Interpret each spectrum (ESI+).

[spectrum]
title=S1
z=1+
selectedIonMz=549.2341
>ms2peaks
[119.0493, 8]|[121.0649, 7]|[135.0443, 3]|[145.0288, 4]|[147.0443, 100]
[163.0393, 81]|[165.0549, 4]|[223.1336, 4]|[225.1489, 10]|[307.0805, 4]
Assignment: Likely formula C28H36O11 ([M+H]+, ion C28H37O11+). (p = 0.94). Observed at 176 s.
Peak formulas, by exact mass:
225.1489 C13H21O3+
223.1336 C13H19O3+
163.0393 C9H7O3+
147.0443 C9H7O2+
121.0649 C8H9O+
119.0493 C8H7O+
Chance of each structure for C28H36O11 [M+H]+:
CC1=CC(=O)CC(C)(C)C1(O)C=CC(C)OC1OC(COC(=O)C=Cc2ccc(O)c(O)c2)C(O)C(O)C1O 30%
CC(=O)C=CC1=C(C)C(O)C(OC2OC(COC(=O)C=Cc3ccc(O)c(O)c3)C(O)C(O)C2O)CC1(C)C 27%
other 43%

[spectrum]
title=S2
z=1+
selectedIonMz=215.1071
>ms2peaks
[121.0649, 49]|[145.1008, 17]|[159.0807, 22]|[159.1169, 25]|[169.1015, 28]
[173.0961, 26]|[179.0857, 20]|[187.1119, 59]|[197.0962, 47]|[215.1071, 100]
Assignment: Ion formula C14H15O2+; adduct and structure open. (p = 1.00). Observed at 202 s.
Peak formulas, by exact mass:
215.1071 C14H15O2+ (precursor)
197.0962 C14H13O+ (H2O lost)
187.1119 C13H15O+ (CO lost)
179.0857 C14H11+ (2 H2O lost)
173.0961 C12H13O+ (C2H2O lost)
169.1015 C13H13+ (CH2O2 lost)
159.1169 C12H15+ (C2O2 lost)
159.0807 C11H11O+ (C3H4O lost)
145.1008 C11H13+ (C3H2O2 lost)
121.0649 C8H9O+ (C6H6O lost)

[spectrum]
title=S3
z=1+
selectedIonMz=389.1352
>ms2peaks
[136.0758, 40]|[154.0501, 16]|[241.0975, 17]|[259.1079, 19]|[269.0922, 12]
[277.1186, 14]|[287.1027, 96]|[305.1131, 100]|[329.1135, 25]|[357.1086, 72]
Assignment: Likely formula C19H20N2O7 ([M+H]+, ion C19H21N2O7+). (p = 0.96). Observed at 186 s.
Peak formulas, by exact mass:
357.1086 C18H17N2O6+ (CH4O lost)
329.1135 C17H17N2O5+ (C2H4O2 lost)
305.1131 C15H17N2O5+ (C4H4O2 lost)
287.1027 C15H15N2O4+ (C4H6O3 lost)
277.1186 C14H17N2O4+ (C5H4O3 lost)
269.0922 C15H13N2O3+ (C4H8O4 lost)
259.1079 C14H15N2O3+ (C5H6O4 lost)
241.0975 C14H13N2O2+ (C5H8O5 lost)
154.0501 C7H8NO3+
136.0758 C8H10NO+

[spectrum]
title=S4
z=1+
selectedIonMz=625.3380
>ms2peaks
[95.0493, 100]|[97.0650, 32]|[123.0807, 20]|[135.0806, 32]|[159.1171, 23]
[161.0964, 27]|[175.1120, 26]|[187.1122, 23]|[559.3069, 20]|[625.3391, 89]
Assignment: Ion formula C36H49O9+; adduct and structure open. (p = 0.91). Observed at 209 s.
Peak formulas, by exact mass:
625.3391 C36H49O9+ (precursor)
559.3069 C35H43O6+ (CH6O3 lost)
187.1122 C13H15O+
175.1120 C12H15O+
161.0964 C11H13O+
159.1171 C12H15+
135.0806 C9H11O+
123.0807 C8H11O+
97.0650 C6H9O+
95.0493 C6H7O+

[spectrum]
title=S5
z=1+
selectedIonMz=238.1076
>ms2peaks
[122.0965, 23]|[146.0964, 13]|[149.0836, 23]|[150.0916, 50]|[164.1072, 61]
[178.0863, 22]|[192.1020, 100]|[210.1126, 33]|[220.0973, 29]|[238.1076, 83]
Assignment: Likely formula C12H15NO4 ([M+H]+, ion C12H16NO4+). (p = 0.86). Observed at 156 s.
Peak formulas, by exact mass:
238.1076 C12H16NO4+ (precursor)
220.0973 C12H14NO3+ (H2O lost)
210.1126 C11H16NO3+ (CO lost)
192.1020 C11H14NO2+ (CH2O2 lost)
178.0863 C10H12NO2+ (C2H4O2 lost)
164.1072 C10H14NO+ (C2H2O3 lost)
150.0916 C9H12NO+ (C3H4O3 lost)
149.0836 C9H11NO+•
146.0964 C10H12N+ (C2H4O4 lost)
122.0965 C8H12N+ (C4H4O4 lost)

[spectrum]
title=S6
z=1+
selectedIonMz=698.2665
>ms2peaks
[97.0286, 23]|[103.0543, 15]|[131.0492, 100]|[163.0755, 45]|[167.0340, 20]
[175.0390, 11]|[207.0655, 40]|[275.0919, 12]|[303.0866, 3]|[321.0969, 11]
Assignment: Likely formula C32H40O16 ([M+NH4]+, ion C32H44NO16+). (p = 0.95). Observed at 159 s.
Peak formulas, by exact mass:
321.0969 C16H17O7+
275.0919 C15H15O5+
207.0655 C11H11O4+
175.0390 C10H7O3+
167.0340 C8H7O4+
163.0755 C10H11O2+
131.0492 C9H7O+
103.0543 C8H7+
97.0286 C5H5O2+

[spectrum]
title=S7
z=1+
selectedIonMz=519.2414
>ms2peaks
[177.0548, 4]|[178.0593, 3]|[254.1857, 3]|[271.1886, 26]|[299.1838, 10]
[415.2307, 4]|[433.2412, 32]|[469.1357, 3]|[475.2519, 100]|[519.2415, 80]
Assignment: Likely formula C22H40O12 ([M+Na]+, ion C22H40NaO12+). (p = 0.97). Observed at 211 s.
Peak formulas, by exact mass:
519.2415 C22H40NaO12+ (precursor)
475.2519 C21H40NaO10+ (CO2 lost)
433.2412 C19H38NaO9+ (C3H2O3 lost)
299.1838 C14H28NaO5+
271.1886 C13H28NaO4+
177.0548 C10H9O3+

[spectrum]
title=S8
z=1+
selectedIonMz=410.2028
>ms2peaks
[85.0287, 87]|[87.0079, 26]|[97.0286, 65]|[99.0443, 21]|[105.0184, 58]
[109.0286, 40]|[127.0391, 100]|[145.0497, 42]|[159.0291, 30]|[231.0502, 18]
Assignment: Likely formula C17H28O10 ([M+NH4]+, ion C17H32NO10+). (p = 0.91). Observed at 205 s.
Peak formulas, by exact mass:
159.0291 C6H7O5+
145.0497 C6H9O4+
127.0391 C6H7O3+
109.0286 C6H5O2+
105.0184 C3H5O4+
99.0443 C5H7O2+
97.0286 C5H5O2+
87.0079 C3H3O3+
85.0287 C4H5O2+
Chance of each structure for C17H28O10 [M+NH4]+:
CCCCCCCC(=O)OC1OC(COC(=O)CC(=O)O)C(O)C(O)C1O (in silico) 19%
other 81%

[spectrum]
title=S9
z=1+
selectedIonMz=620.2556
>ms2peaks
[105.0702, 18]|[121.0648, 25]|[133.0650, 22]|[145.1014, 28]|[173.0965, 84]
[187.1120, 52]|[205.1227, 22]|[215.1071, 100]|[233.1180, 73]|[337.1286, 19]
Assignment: Likely formula C27H38O15 ([M+NH4]+, ion C27H42NO15+). (p = 0.73). Observed at 190 s.
Peak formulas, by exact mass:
337.1286 C17H21O7+
233.1180 C14H17O3+
215.1071 C14H15O2+
205.1227 C13H17O2+
187.1120 C13H15O+
173.0965 C12H13O+
145.1014 C11H13+
133.0650 C9H9O+
121.0648 C8H9O+
105.0702 C8H9+

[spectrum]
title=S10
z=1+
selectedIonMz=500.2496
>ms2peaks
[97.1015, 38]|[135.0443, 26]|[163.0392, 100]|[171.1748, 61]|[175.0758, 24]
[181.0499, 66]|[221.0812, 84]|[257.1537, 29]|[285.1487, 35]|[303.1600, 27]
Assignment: Likely formula C24H34O10 ([M+NH4]+, ion C24H38NO10+). (p = 0.95). Observed at 174 s.
Peak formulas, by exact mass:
303.1600 C18H23O4+ (C6H15NO6 lost)
257.1537 C17H21O2+
221.0812 C12H13O4+
181.0499 C9H9O4+
175.0758 C11H11O2+
171.1748 C11H23O+
163.0392 C9H7O3+
135.0443 C8H7O2+
97.1015 C7H13+

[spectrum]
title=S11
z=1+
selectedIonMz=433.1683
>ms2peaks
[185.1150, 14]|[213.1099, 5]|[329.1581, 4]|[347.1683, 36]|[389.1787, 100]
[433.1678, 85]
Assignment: Likely formula C17H30O11 ([M+Na]+, ion C17H30NaO11+). (p = 0.97). Observed at 157 s.
Peak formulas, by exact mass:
433.1678 C17H30NaO11+ (precursor)
389.1787 C16H30NaO9+ (CO2 lost)
347.1683 C14H28NaO8+ (C3H2O3 lost)
213.1099 C9H18NaO4+
185.1150 C8H18NaO3+

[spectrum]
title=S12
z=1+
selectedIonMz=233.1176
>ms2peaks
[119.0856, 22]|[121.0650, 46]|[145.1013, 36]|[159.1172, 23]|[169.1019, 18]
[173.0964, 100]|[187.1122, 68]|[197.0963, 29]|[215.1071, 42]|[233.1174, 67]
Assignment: Ion formula C14H17O3+; adduct and structure open. (p = 1.00). Observed at 203 s.
Peak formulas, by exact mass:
233.1174 C14H17O3+ (precursor)
215.1071 C14H15O2+ (H2O lost)
197.0963 C14H13O+ (2 H2O lost)
187.1122 C13H15O+ (CH2O2 lost)
173.0964 C12H13O+ (C2H4O2 lost)
169.1019 C13H13+ (CH2O2 + H2O lost)
159.1172 C12H15+ (C2H2O3 lost)
145.1013 C11H13+ (C3H4O3 lost)
121.0650 C8H9O+ (C6H8O2 lost)
119.0856 C9H11+ (C5H6O3 lost)

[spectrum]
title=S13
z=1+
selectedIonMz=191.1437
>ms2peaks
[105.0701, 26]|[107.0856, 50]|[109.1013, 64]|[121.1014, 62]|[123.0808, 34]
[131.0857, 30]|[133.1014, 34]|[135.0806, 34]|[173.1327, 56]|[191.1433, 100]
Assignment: Ion formula C13H19O+; adduct and structure open. (p = 1.00). Observed at 193 s.
Peak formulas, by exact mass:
191.1433 C13H19O+ (precursor)
173.1327 C13H17+ (H2O lost)
135.0806 C9H11O+ (C4H8 lost)
133.1014 C10H13+ (C3H6O lost)
131.0857 C10H11+ (C3H8O lost)
123.0808 C8H11O+ (C5H8 lost)
121.1014 C9H13+ (C4H6O lost)
109.1013 C8H13+ (C5H6O lost)
107.0856 C8H11+ (C5H8O lost)
105.0701 C8H9+ (C5H10O lost)
Chance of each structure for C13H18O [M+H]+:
4-(2,6,6-trimethylcyclohex-2-en-1-ylidene)but-3-en-2-one, CC(=O)C=C=C1C(C)=CCCC1(C)C 23%
4-(6,6-dimethyl-2-bicyclo[3.1.1]hept-2-enyl)but-3-en-2-one, CC(=O)C=CC1=CCC2CC1C2(C)C 8%
other 69%

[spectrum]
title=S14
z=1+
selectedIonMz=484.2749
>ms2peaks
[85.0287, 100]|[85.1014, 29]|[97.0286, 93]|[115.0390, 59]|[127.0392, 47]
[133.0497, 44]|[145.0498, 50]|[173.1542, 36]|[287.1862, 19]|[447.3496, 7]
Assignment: Ion formula C21H42NO11+; adduct and structure open. Likely class: Fatty Acyls. (p = 0.99). Observed at 198 s.
Peak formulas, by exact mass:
287.1862 C15H27O5+ (C6H15NO6 lost)
173.1542 C10H21O2+
145.0498 C6H9O4+
133.0497 C5H9O4+
127.0392 C6H7O3+
115.0390 C5H7O3+
97.0286 C5H5O2+
85.1014 C6H13+
85.0287 C4H5O2+

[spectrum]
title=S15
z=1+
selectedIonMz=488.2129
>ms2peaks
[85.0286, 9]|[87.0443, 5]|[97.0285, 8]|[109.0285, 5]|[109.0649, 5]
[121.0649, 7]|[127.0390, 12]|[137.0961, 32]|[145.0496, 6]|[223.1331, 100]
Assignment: Likely formula C22H30O11 ([M+NH4]+, ion C22H34NO11+). (p = 0.97). Observed at 158 s.
Peak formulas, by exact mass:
223.1331 C13H19O3+
145.0496 C6H9O4+
137.0961 C9H13O+
127.0390 C6H7O3+
121.0649 C8H9O+
109.0649 C7H9O+
109.0285 C6H5O2+
97.0285 C5H5O2+
87.0443 C4H7O2+
85.0286 C4H5O2+

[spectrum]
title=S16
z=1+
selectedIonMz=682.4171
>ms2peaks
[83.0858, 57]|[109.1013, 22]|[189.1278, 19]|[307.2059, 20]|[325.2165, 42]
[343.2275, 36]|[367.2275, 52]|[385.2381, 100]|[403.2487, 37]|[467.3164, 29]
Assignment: Likely formula C36H56O11 ([M+NH4]+, ion C36H60NO11+). Likely class: Steroids and steroid derivatives. (p = 0.99). Observed at 193 s.
Peak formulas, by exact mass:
403.2487 C24H35O5+
385.2381 C24H33O4+
367.2275 C24H31O3+
343.2275 C22H31O3+
325.2165 C22H29O2+
307.2059 C22H27O+
189.1278 C13H17O+
109.1013 C8H13+
83.0858 C6H11+

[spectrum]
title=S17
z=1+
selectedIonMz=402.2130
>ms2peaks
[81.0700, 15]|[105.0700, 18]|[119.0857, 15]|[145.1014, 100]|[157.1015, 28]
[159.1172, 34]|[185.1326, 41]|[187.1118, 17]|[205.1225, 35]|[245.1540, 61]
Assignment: Likely formula C19H28O8 ([M+NH4]+, ion C19H32NO8+). (p = 0.97). Observed at 190 s.
Peak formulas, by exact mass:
245.1540 C16H21O2+ (C3H11NO6 lost)
205.1225 C13H17O2+ (C6H15NO6 lost)
187.1118 C13H15O+
185.1326 C14H17+
159.1172 C12H15+
157.1015 C12H13+
145.1014 C11H13+
119.0857 C9H11+
105.0700 C8H9+
81.0700 C6H9+

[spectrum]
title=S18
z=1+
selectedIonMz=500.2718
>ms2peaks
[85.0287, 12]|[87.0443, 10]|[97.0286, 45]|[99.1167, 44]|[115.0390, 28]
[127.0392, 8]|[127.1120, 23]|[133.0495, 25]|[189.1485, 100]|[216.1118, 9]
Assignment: Likely formula C21H38O12 ([M+NH4]+, ion C21H42NO12+). Likely class: Fatty Acyls. (p = 0.92). Observed at 189 s.
Peak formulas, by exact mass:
189.1485 C10H21O3+
133.0495 C5H9O4+
127.1120 C8H15O+
127.0392 C6H7O3+
115.0390 C5H7O3+
99.1167 C7H15+
97.0286 C5H5O2+
87.0443 C4H7O2+
85.0287 C4H5O2+

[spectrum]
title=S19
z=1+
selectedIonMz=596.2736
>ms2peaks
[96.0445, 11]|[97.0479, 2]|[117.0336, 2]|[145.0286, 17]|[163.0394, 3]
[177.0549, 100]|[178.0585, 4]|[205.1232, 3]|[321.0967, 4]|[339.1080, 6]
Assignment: Likely formula C29H38O12 ([M+NH4]+, ion C29H42NO12+). (p = 0.98). Observed at 179 s.
Peak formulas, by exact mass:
339.1080 C16H19O8+
177.0549 C10H9O3+
145.0286 C9H5O2+

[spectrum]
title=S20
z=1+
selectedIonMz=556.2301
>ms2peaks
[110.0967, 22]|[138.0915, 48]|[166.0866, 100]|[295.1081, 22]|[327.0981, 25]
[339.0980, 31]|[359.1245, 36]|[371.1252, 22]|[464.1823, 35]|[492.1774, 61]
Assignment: Likely formula C28H33N3O9 ([M+H]+, ion C28H34N3O9+). (p = 0.96). Observed at 174 s.
Peak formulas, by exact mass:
492.1774 C26H26N3O7+ (C2H8O2 lost)
464.1823 C25H26N3O6+ (C3H8O3 lost)
371.1252 C19H19N2O6+ (C9H15NO3 lost)
359.1245 C18H19N2O6+ (C10H15NO3 lost)
339.0980 C18H15N2O5+
327.0981 C17H15N2O5+
295.1081 C17H15N2O3+
166.0866 C9H12NO2+
138.0915 C8H12NO+
110.0967 C7H12N+

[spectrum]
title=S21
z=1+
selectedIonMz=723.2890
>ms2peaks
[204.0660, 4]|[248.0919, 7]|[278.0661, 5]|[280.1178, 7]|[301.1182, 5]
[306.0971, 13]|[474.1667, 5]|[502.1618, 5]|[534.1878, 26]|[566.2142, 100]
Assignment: Unassigned. Observed at 203 s.

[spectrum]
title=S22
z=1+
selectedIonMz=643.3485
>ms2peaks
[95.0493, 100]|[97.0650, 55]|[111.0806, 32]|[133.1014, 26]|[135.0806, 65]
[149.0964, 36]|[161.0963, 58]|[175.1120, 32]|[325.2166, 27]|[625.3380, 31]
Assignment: Ion formula C36H51O10+; adduct and structure open. Likely class: Steroids and steroid derivatives. (p = 0.94). Observed at 208 s.
Peak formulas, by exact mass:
625.3380 C36H49O9+ (H2O lost)
325.2166 C22H29O2+
175.1120 C12H15O+
161.0963 C11H13O+
149.0964 C10H13O+
135.0806 C9H11O+
133.1014 C10H13+
111.0806 C7H11O+
97.0650 C6H9O+
95.0493 C6H7O+

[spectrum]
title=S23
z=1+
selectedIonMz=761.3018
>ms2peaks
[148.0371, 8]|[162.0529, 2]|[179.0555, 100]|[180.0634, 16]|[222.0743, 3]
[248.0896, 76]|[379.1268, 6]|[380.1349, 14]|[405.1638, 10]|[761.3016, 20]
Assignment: No confident match or formula. Observed at 164 s.

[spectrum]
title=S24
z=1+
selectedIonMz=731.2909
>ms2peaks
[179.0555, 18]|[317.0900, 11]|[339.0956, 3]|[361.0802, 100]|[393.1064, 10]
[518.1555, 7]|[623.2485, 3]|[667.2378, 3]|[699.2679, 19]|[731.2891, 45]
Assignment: Unassigned. Observed at 214 s.

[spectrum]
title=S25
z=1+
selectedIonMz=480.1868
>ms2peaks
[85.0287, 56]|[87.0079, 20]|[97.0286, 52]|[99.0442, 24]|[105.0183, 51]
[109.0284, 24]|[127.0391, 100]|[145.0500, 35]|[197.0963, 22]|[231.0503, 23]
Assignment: Likely formula C23H26O10 ([M+NH4]+, ion C23H30NO10+). (p = 0.95). Observed at 187 s.
Peak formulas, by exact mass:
231.0503 C9H11O7+
197.0963 C14H13O+
145.0500 C6H9O4+
127.0391 C6H7O3+
109.0284 C6H5O2+
105.0183 C3H5O4+
99.0442 C5H7O2+
97.0286 C5H5O2+
87.0079 C3H3O3+
85.0287 C4H5O2+
Chance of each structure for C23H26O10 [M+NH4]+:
O=C(O)CC(=O)OCC1OC(OC(c2ccccc2)C(O)c2ccccc2)C(O)C(O)C1O (in silico) 16%
other 84%

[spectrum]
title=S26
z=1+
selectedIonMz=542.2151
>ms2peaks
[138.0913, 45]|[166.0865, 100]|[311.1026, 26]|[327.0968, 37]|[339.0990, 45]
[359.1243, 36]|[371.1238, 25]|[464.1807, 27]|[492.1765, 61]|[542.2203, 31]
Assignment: Likely formula C27H31N3O9 ([M+H]+, ion C27H32N3O9+). (p = 0.96). Observed at 164 s.
Peak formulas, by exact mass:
542.2203 C27H32N3O9+ (precursor)
492.1765 C26H26N3O7+ (CH6O2 lost)
464.1807 C25H26N3O6+ (C2H6O3 lost)
371.1238 C19H19N2O6+ (C8H13NO3 lost)
359.1243 C18H19N2O6+ (C9H13NO3 lost)
339.0990 C18H15N2O5+
311.1026 C17H15N2O4+
166.0865 C9H12NO2+
138.0913 C8H12NO+

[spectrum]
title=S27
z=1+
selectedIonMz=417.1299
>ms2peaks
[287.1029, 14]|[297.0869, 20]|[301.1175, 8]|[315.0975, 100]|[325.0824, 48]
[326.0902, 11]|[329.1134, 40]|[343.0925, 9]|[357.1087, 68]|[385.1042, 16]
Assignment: Likely formula C20H20N2O8 ([M+H]+, ion C20H21N2O8+). (p = 0.93). Observed at 183 s.
Peak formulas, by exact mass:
385.1042 C19H17N2O7+ (CH4O lost)
357.1087 C18H17N2O6+ (C2H4O2 lost)
343.0925 C17H15N2O6+ (C3H6O2 lost)
329.1134 C17H17N2O5+ (C3H4O3 lost)
326.0902 C17H14N2O5+•
325.0824 C17H13N2O5+ (C3H8O3 lost)
315.0975 C16H15N2O5+ (C4H6O3 lost)
297.0869 C16H13N2O4+ (C4H8O4 lost)
287.1029 C15H15N2O4+ (C5H6O4 lost)

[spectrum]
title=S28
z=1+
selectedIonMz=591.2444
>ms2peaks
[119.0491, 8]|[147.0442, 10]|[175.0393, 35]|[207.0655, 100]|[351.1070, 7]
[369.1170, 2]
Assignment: Ion formula C30H39O12+; adduct and structure open. (p = 1.00). Observed at 202 s.
Peak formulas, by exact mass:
351.1070 C17H19O8+
207.0655 C11H11O4+
175.0393 C10H7O3+
147.0442 C9H7O2+
119.0491 C8H7O+

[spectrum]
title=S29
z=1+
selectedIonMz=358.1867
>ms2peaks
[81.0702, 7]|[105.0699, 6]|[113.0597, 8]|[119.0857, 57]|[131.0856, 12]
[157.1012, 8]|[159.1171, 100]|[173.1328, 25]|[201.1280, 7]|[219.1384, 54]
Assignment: Likely formula C17H24O7 ([M+NH4]+, ion C17H28NO7+). (p = 0.87). Observed at 203 s.
Peak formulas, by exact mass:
219.1384 C14H19O2+ (C3H9NO5 lost)
201.1280 C14H17O+ (C3H11NO6 lost)
173.1328 C13H17+ (C4H11NO7 lost)
159.1171 C12H15+ (C5H13NO7 lost)
157.1012 C12H13+
131.0856 C10H11+
119.0857 C9H11+
113.0597 C6H9O2+
105.0699 C8H9+
81.0702 C6H9+

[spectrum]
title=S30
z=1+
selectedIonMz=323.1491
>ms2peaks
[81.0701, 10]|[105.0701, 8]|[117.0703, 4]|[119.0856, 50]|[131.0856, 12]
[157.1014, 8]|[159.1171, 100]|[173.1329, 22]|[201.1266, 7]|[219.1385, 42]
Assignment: Likely formula C17H22O6 ([M+H]+, ion C17H23O6+). (p = 0.77). Observed at 204 s.
Peak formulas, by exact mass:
219.1385 C14H19O2+ (C3H4O4 lost)
173.1329 C13H17+ (C4H6O6 lost)
159.1171 C12H15+ (C5H8O6 lost)
157.1014 C12H13+ (C5H10O6 lost)
131.0856 C10H11+ (C7H12O6 lost)
119.0856 C9H11+
105.0701 C8H9+
81.0701 C6H9+

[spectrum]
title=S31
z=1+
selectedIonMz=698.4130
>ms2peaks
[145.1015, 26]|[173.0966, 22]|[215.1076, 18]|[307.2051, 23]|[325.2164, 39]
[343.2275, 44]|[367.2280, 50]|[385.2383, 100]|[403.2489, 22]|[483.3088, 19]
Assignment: Likely formula C36H56O12 ([M+NH4]+, ion C36H60NO12+). Likely class: Steroids and steroid derivatives. (p = 0.98). Observed at 185 s.
Peak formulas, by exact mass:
403.2489 C24H35O5+
385.2383 C24H33O4+
367.2280 C24H31O3+
343.2275 C22H31O3+
325.2164 C22H29O2+
307.2051 C22H27O+
215.1076 C14H15O2+
173.0966 C12H13O+
145.1015 C11H13+
Chance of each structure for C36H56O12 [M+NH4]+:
CC(C)(O)C=CC(O)C(C)(O)C1C(O)CC2(C)C3CC=C4C(CC(OC5OC(CO)C(O)C(O)C5O)C(=O)C4(C)C)C3(C)C(=O)CC12C (in silico) 11%
CC1(C)C(=O)C(OC2OC(CO)C(O)C(O)C2O)CC2C1=CCC1C2(C)C(=O)CC2(C)C(C3(C)OC(C(C)(C)O)CC3O)C(O)CC12C 6%
CC(=CC1CC(C)(O)C2C(CC3(C)C4C(O)C=C5C(CC(OC6OC(CO)C(O)C(O)C6O)C(O)C5(C)C)C4(C)C(=O)CC23C)O1)CO 4%
other 79%

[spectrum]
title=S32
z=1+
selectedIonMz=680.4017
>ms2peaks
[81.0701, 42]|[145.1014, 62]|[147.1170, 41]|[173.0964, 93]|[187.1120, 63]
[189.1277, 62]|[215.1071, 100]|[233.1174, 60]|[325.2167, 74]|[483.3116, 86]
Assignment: Likely formula C36H54O11 ([M+NH4]+, ion C36H58NO11+). (p = 0.97). Observed at 196 s.
Peak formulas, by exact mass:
483.3116 C30H43O5+ (C6H15NO6 lost)
325.2167 C22H29O2+
233.1174 C14H17O3+
215.1071 C14H15O2+
189.1277 C13H17O+
187.1120 C13H15O+
173.0964 C12H13O+
147.1170 C11H15+
145.1014 C11H13+
81.0701 C6H9+

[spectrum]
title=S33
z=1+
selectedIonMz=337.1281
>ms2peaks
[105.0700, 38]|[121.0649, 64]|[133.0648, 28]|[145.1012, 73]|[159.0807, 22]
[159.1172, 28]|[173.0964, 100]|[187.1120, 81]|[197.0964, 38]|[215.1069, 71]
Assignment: Ion formula C17H21O7+; adduct and structure open. (p = 1.00). Observed at 201 s.
Peak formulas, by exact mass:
215.1069 C14H15O2+ (C3H6O5 lost)
197.0964 C14H13O+ (C3H8O6 lost)
187.1120 C13H15O+ (C4H6O6 lost)
173.0964 C12H13O+ (C5H8O6 lost)
159.1172 C12H15+ (C5H6O7 lost)
159.0807 C11H11O+ (C6H10O6 lost)
145.1012 C11H13+ (C6H8O7 lost)
133.0648 C9H9O+
121.0649 C8H9O+
105.0700 C8H9+

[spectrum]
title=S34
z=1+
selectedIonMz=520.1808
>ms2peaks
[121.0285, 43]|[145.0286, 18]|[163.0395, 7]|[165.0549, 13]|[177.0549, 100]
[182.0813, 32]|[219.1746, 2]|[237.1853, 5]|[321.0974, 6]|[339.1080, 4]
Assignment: Likely formula C25H29NO11 ([M+H]+, ion C25H30NO11+). (p = 0.98). Observed at 160 s.
Peak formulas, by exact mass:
339.1080 C16H19O8+ (C9H11NO3 lost)
321.0974 C16H17O7+ (C9H13NO4 lost)
237.1853 C15H25O2+
182.0813 C9H12NO3+
177.0549 C10H9O3+
165.0549 C9H9O3+
163.0395 C9H7O3+
145.0286 C9H5O2+
121.0285 C7H5O2+

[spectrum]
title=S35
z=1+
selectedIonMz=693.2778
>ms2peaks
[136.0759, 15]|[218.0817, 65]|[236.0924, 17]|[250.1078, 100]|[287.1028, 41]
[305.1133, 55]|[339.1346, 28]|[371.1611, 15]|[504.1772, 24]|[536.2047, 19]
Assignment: Ion formula C35H41N4O11+; adduct and structure open. Another ion of the same compound would help confirm this. (p = 0.90). Observed at 206 s.
Peak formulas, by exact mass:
504.1772 C27H26N3O7+ (C8H15NO4 lost)
371.1611 C20H23N2O5+
339.1346 C19H19N2O4+
305.1133 C15H17N2O5+
287.1028 C15H15N2O4+
250.1078 C13H16NO4+
236.0924 C12H14NO4+
218.0817 C12H12NO3+
136.0759 C8H10NO+

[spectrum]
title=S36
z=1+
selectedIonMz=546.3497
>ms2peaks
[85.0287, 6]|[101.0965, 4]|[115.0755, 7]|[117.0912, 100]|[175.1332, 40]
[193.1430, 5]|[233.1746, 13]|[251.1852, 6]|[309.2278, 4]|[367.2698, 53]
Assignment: Likely formula C24H48O12 ([M+NH4]+, ion C24H52NO12+). (p = 0.95). Observed at 168 s.
Peak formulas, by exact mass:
367.2698 C18H39O7+ (C6H13NO5 lost)
251.1852 C12H27O5+
233.1746 C12H25O4+
193.1430 C9H21O4+
175.1332 C9H19O3+
117.0912 C6H13O2+
115.0755 C6H11O2+
85.0287 C4H5O2+
Chance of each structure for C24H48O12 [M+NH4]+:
CC(CO)OCC(C)OCC(C)OCC(C)OCC(C)OCC(C)OC1OC(CO)C(O)C(O)C1O (in silico) 8%
CC(O)COC(C)COC(C)COC(C)COC(C)COC(C)COC1OC(CO)C(O)C(O)C1O (in silico) 8%
other 84%

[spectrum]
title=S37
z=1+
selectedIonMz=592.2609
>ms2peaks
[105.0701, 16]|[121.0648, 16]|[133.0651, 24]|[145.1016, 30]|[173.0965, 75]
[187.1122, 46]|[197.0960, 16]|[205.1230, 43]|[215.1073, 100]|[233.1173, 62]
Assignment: Ion formula C26H42NO14+; adduct and structure open. (p = 0.95). Observed at 192 s.
Peak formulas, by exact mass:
233.1173 C14H17O3+
215.1073 C14H15O2+
205.1230 C13H17O2+
197.0960 C14H13O+
187.1122 C13H15O+
173.0965 C12H13O+
145.1016 C11H13+
133.0651 C9H9O+
121.0648 C8H9O+
105.0701 C8H9+

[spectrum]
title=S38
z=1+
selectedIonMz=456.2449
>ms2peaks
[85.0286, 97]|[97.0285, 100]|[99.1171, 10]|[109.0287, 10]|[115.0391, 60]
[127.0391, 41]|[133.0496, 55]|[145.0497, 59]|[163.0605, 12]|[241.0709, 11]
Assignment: Likely formula C19H34O11 ([M+NH4]+, ion C19H38NO11+). (p = 0.99). Observed at 172 s.
Peak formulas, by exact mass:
241.0709 C11H13O6+
163.0605 C6H11O5+
145.0497 C6H9O4+
133.0496 C5H9O4+
127.0391 C6H7O3+
115.0391 C5H7O3+
109.0287 C6H5O2+
99.1171 C7H15+
97.0285 C5H5O2+
85.0286 C4H5O2+

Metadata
Organism or sample type: Cucumis melo
Acquired on: q-exactive
Sample metadata: material: leaf; treatment: seed bacterization with Bacillus subtilis 3610; time: 45 days plant
Data set: Bacterized plants 2 - control and 3610
Tags: Bacillus, melon
